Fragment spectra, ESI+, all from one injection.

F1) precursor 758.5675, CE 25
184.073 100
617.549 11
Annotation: Composition C42H81NO8P+; not identified further. Likely class: Glycerophospholipids. (p = 1.00). Eluted at 11.6 min.
Peak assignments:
184.073 C5H15NO4P+
617.549 C40H73O4+

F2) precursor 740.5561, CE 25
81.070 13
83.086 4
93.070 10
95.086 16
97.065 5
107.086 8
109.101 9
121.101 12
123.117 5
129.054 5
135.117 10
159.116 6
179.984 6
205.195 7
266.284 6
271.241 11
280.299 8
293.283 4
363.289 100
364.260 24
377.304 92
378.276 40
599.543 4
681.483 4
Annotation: Composition C42H79NO7P+; not identified further. Likely class: Glycerophospholipids. (p = 0.98). Eluted at 11.6 min.
Peak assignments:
81.070 C6H9+
83.086 C6H11+
93.070 C7H9+
95.086 C7H11+
97.065 C6H9O+
107.086 C8H11+
109.101 C8H13+
121.101 C9H13+
123.117 C9H15+
129.054 C6H9O3+
135.117 C10H15+
159.116 C12H15+
205.195 C15H25+
266.284 C18H36N+
271.241 C20H31+
280.299 C19H38N+
363.289 C23H39O3+
364.260 C18H39NO4P+
377.304 C24H41O3+
378.276 C23H38O4+•

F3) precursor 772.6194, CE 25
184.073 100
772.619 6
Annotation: Lipid PC O-36:2 (C44H86NO7P, [M+H]+); chains and positions are not fixed. (p = 0.96). Eluted at 11.6 min.
Peak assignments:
184.073 C5H15NO4P+
772.619 C44H87NO7P+ (precursor)

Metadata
Organism or sample type: Homo sapiens
Instrument: ABI Sciex 6600 TripleTOF
Strain: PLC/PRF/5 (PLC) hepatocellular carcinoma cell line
Material: Cultured cells
Genotype: circLARP2 knockout
Run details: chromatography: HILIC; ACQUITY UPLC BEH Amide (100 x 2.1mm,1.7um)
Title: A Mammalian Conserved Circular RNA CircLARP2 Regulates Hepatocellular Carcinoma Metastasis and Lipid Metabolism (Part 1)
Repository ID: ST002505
